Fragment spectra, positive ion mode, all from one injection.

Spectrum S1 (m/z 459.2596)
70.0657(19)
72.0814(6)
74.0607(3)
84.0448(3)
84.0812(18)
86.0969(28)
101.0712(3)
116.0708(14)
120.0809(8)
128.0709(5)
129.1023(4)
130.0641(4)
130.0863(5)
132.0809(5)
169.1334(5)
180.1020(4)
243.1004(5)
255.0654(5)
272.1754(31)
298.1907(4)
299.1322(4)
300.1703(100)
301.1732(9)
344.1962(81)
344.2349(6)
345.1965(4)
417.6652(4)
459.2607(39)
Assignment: Composition C24H35N4O5+; not identified further. This ion alone may not settle the call. RT 190 s.
Peaks: 70.0657 C4H8N+; 72.0814 C4H10N+; 84.0812 C5H10N+; 86.0969 C5H12N+; 116.0708 C5H10NO2+; 120.0809 C8H10N+; 128.0709 C6H10NO2+; 130.0863 C6H12NO2+; 132.0809 C9H10N+; 169.1334 C9H17N2O+; 180.1020 C10H14NO2+; 255.0654 C15H11O4+; 272.1754 C16H22N3O+; 300.1703 C17H22N3O2+; 344.1962 C19H26N3O3+; 344.2349 C20H30N3O2+; 459.2607 C24H35N4O5+ precursor

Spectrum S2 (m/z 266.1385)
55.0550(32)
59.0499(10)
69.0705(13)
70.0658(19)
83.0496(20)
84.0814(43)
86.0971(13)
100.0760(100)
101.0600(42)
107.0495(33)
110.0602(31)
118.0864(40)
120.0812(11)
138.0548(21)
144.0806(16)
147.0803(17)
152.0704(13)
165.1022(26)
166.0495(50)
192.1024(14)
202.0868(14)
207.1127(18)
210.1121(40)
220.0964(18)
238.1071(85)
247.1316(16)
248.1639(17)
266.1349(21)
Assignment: Composition C14H20NO4+; not identified further. RT 170 s.
Peaks: 55.0550 C4H7+; 59.0499 C3H7O+; 69.0705 C5H9+; 70.0658 C4H8N+; 83.0496 C5H7O+; 84.0814 C5H10N+; 86.0971 C5H12N+; 100.0760 C5H10NO+; 101.0600 C5H9O2+; 107.0495 C7H7O+; 110.0602 C6H8NO+; 118.0864 C5H12NO2+; 120.0812 C8H10N+; 138.0548 C7H8NO2+; 144.0806 C10H10N+; 147.0803 C10H11O+; 152.0704 C8H10NO2+; 166.0495 C8H8NO3+; 192.1024 C11H14NO2+ (loss of C3H6O2); 202.0868 C12H12NO2+ (loss of C2H8O2); 210.1121 C11H16NO3+ (loss of C3H4O); 220.0964 C12H14NO3+ (loss of C2H6O); 238.1071 C12H16NO4+ (loss of C2H4)

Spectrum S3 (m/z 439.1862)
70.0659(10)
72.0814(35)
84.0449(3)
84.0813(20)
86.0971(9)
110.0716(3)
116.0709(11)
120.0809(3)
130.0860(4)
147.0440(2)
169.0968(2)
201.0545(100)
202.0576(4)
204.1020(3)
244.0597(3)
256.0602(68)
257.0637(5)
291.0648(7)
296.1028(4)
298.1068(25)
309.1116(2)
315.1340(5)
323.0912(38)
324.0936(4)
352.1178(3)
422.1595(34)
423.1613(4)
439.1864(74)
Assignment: Ion formula probably C24H27N2O6+. RT 178 s.
Peaks: 70.0659 C4H8N+; 72.0814 C4H10N+; 84.0813 C5H10N+; 86.0971 C5H12N+; 116.0709 C5H10NO2+; 201.0545 C12H9O3+; 256.0602 C14H10NO4+; 291.0648 C18H11O4+; 298.1068 C17H16NO4+; 315.1340 C17H19N2O4+; 323.0912 C19H15O5+; 422.1595 C24H24NO6+ (loss of NH3); 439.1864 C24H27N2O6+ precursor

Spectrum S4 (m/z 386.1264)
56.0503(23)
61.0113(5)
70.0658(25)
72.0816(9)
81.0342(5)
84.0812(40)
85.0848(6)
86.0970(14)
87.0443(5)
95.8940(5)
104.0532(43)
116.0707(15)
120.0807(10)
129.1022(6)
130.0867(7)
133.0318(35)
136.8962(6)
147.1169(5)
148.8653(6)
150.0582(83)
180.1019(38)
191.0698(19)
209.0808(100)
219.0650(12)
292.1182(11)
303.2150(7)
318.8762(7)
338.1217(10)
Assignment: Likely formula C17H23NO7S ([M+H]+, ion C17H24NO7S+). Likely class: Carboxylic acids and derivatives. RT 196 s.
Peaks: 56.0503 C3H6N+; 61.0113 C2H5S+; 70.0658 C4H8N+; 72.0816 C4H10N+; 81.0342 C5H5O+; 84.0812 C5H10N+; 86.0970 C5H12N+; 87.0443 C4H7O2+; 104.0532 C4H10NS+; 116.0707 C5H10NO2+; 120.0807 C8H10N+; 130.0867 C6H12NO2+; 133.0318 C5H9O2S+; 147.1169 C11H15+; 150.0582 C5H12NO2S+; 180.1019 C10H14NO2+; 191.0698 C11H11O3+; 209.0808 C11H13O4+; 219.0650 C12H11O4+; 292.1182 C15H18NO5+ (loss of C2H6O2S)

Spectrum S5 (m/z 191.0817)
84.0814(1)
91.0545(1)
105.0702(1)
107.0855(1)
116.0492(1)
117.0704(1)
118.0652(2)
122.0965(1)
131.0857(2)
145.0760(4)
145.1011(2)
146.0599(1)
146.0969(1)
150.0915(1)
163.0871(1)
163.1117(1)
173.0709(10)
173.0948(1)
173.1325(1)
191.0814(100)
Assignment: Ion formula probably C10H11N2O2+. May be an in-source fragment. RT 170 s.
Peaks: 91.0545 C7H7+; 105.0702 C8H9+ (loss of C2H2N2O2); 107.0855 C8H11+ (loss of C2N2O2); 116.0492 C8H6N+ (loss of C2H5NO2); 117.0704 C9H9+ (loss of CH2N2O2); 118.0652 C8H8N+ (loss of C2H3NO2); 145.0760 C9H9N2+ (loss of CH2O2); 146.0599 C9H8NO+ (loss of CH3NO); 163.0871 C9H11N2O+ (loss of CO); 173.0709 C10H9N2O+ (loss of H2O); 191.0814 C10H11N2O2+ precursor

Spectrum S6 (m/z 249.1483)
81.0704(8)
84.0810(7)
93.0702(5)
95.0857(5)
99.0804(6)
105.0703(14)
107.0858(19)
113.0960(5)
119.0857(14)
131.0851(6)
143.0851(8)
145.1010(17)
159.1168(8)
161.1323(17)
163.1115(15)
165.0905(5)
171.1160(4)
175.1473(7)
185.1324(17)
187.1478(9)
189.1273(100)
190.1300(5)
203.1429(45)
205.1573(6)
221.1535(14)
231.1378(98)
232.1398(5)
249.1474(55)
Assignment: [M+H]+ of C15H20O3. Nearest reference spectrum Terrecyclic Acid, C1(=O)CC2C3CCC(C(=O)O)C2(CC3(C)C)C1=C; the fit is partial, so an isomer is as likely. Could also be parthenolide (C=C1C(=O)OC2C1CCC(C)=CCCC1(C)OC21). Compound class: Lipids and lipid-like molecules > Prenol lipids. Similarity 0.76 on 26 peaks. RT 177 s.
Peaks: 93.0702 C7H9+; 95.0857 C7H11+; 105.0703 C8H9+; 107.0858 C8H11+; 119.0857 C9H11+; 131.0851 C10H11+; 143.0851 C11H11+; 145.1010 C11H13+; 159.1168 C12H15+ (loss of C3H6O3); 161.1323 C12H17+ (loss of C3H4O3); 165.0905 C10H13O2+ (loss of C5H8O); 185.1324 C14H17+ (loss of CH2O2 + H2O); 187.1478 C14H19+ (loss of CH2O3); 189.1273 C13H17O+ (loss of C2H4O2); 203.1429 C14H19O+ (loss of CH2O2); 221.1535 C14H21O2+ (loss of CO); 231.1378 C15H19O2+ (loss of H2O); 249.1474 C15H21O3+ precursor

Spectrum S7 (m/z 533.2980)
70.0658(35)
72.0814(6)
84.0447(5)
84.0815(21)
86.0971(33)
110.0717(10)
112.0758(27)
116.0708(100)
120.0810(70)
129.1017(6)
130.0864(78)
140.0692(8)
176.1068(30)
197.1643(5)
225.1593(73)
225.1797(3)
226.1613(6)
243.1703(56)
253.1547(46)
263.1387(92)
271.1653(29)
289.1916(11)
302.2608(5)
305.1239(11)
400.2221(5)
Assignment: Likely formula C27H40N4O7 ([M+H]+, ion C27H41N4O7+). RT 184 s.
Peaks: 70.0658 C4H8N+; 72.0814 C4H10N+; 84.0447 C4H6NO+; 84.0815 C5H10N+; 86.0971 C5H12N+; 110.0717 C5H8N3+; 112.0758 C6H10NO+; 116.0708 C5H10NO2+; 120.0810 C8H10N+; 129.1017 C6H13N2O+; 130.0864 C6H12NO2+; 176.1068 C11H14NO+; 197.1643 C11H21N2O+; 225.1593 C12H21N2O2+; 243.1703 C12H23N2O3+; 253.1547 C13H21N2O3+; 263.1387 C14H19N2O3+; 271.1653 C13H23N2O4+; 289.1916 C17H25N2O2+; 305.1239 C14H17N4O4+; 400.2221 C22H30N3O4+

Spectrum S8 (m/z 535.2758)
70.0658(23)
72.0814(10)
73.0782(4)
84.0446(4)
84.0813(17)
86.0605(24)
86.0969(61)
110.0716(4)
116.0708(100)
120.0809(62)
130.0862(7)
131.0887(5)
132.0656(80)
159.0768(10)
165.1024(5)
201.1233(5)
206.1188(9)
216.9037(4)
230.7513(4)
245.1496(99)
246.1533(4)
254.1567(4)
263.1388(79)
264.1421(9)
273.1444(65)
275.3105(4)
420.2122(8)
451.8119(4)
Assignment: Likely formula C26H38N4O8 ([M+H]+, ion C26H39N4O8+). RT 188 s.
Peaks: 70.0658 C4H8N+; 72.0814 C4H10N+; 84.0813 C5H10N+; 86.0605 C4H8NO+; 86.0969 C5H12N+; 116.0708 C5H10NO2+; 120.0809 C8H10N+; 130.0862 C6H12NO2+; 132.0656 C5H10NO3+; 159.0768 C6H11N2O3+; 165.1024 C9H13N2O+; 201.1233 C9H17N2O3+; 206.1188 C12H16NO2+; 245.1496 C11H21N2O4+; 263.1388 C14H19N2O3+; 273.1444 C12H21N2O5+; 420.2122 C21H30N3O6+

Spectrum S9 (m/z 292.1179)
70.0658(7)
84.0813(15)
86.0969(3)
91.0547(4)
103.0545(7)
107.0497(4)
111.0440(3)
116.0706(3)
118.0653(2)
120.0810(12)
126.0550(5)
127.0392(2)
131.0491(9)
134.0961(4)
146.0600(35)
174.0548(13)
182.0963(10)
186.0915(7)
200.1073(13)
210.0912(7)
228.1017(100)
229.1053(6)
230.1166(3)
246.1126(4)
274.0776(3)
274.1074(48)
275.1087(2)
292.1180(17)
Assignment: Composition C15H18NO5+; not identified further. Likely class: Carboxylic acids and derivatives. RT 169 s.
Peaks: 70.0658 C4H8N+; 84.0813 C5H10N+; 91.0547 C7H7+; 103.0545 C8H7+; 120.0810 C8H10N+; 126.0550 C6H8NO2+; 131.0491 C9H7O+; 134.0961 C9H12N+; 146.0600 C9H8NO+; 174.0548 C10H8NO2+; 182.0963 C13H12N+; 186.0915 C12H12NO+; 200.1073 C13H14NO+ (loss of C2H4O4); 210.0912 C14H12NO+ (loss of CH6O4); 228.1017 C14H14NO2+ (loss of CH2O2 + H2O); 246.1126 C14H16NO3+ (loss of CH2O2); 274.1074 C15H16NO4+ (loss of H2O); 292.1180 C15H18NO5+ precursor

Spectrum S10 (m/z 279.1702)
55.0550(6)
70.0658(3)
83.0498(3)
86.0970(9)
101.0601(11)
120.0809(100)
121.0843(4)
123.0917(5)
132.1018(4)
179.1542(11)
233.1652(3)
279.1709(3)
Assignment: Tentative: H-Phe-Leu-OH (C15H22N2O3, [M+H]+), CC(C)CC(NC(=O)C(N)Cc1ccccc1)C(=O)O, or a close isomer. The spectrum does not separate it from Phenylalanylisoleucine (CCC(C)C(NC(=O)C(N)Cc1ccccc1)C(=O)O). Class: Carboxylic acids and derivatives. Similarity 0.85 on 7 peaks. RT 197 s.
Peaks: 70.0658 C4H8N+; 86.0970 C5H12N+; 120.0809 C8H10N+; 132.1018 C6H14NO2+; 233.1652 C14H21N2O+ (loss of CH2O2); 279.1709 C15H23N2O3+ precursor

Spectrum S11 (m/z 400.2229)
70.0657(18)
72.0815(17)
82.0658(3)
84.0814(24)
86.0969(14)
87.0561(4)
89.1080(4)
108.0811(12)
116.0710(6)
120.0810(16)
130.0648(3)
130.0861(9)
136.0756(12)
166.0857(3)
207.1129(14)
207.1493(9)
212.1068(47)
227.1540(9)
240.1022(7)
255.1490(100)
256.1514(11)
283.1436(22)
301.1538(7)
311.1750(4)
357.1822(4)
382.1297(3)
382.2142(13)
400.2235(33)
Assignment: Best formula C22H29N3O4 as [M+H]+; not identified further. RT 188 s.
Peaks: 70.0657 C4H8N+; 72.0815 C4H10N+; 84.0814 C5H10N+; 86.0969 C5H12N+; 87.0561 C3H7N2O+; 89.1080 C4H13N2+; 108.0811 C7H10N+; 116.0710 C5H10NO2+; 120.0810 C8H10N+; 130.0861 C6H12NO2+; 136.0756 C8H10NO+; 207.1129 C11H15N2O2+; 207.1493 C12H19N2O+; 212.1068 C14H14NO+; 227.1540 C15H19N2+; 240.1022 C15H14NO2+; 255.1490 C16H19N2O+; 283.1436 C17H19N2O2+; 382.2142 C22H28N3O3+ (loss of H2O); 400.2235 C22H30N3O4+ precursor

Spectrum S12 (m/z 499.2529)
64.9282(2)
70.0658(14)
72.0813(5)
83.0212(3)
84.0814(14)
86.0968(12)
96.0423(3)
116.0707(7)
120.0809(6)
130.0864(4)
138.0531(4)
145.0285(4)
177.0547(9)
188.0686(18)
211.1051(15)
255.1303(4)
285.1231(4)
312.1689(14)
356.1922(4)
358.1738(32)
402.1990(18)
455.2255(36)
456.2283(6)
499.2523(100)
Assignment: Likely formula C24H36N4O6 ([M+Na]+, ion C24H36N4NaO6+). RT 187 s.
Peaks: 70.0658 C4H8N+; 72.0813 C4H10N+; 84.0814 C5H10N+; 86.0968 C5H12N+; 96.0423 C3H7NNaO+; 116.0707 C5H10NO2+; 120.0809 C8H10N+; 130.0864 C6H12NO2+; 138.0531 C5H9NNaO2+; 145.0285 C9H5O2+; 177.0547 C10H9O3+; 188.0686 C9H11NNaO2+; 255.1303 C7H19N4O6+; 285.1231 C16H17N2O3+; 312.1689 C16H23N3NaO2+; 358.1738 C17H25N3NaO4+; 402.1990 C19H29N3NaO5+ (loss of C5H7NO); 455.2255 C22H32N4NaO5+ (loss of C2H4O); 499.2523 C24H36N4NaO6+ precursor
Chance of each structure for C24H36N4O6 [M+Na]+: 0.09 CCC(C)C(NC(=O)C(N)C(C)O)C(=O)NC(Cc1ccccc1)C(=O)N1CCCC1C(=O)O (in silico); 0.05 CC(C)CC(NC(=O)C(N)C(C)O)C(=O)NC(Cc1ccccc1)C(=O)N1CCCC1C(=O)O (in silico); 0.86 none of these

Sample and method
Organism: Rattus norvegicus
Instrument: Q Exactive
Study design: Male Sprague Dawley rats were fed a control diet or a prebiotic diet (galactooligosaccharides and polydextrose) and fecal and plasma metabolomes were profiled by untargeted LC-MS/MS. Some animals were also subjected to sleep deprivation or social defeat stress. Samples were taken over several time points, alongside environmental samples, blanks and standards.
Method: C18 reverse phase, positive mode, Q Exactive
Extract: methanol-water methanol-water (1:1)
Treatment: control diet
Latitude and longitude as deposited: 42.06 N, 87.67 W
Material: feces
Time: time point 1
Strain: Sprague Dawley
Dataset: ONR Primary - Stool and Plasma
Repository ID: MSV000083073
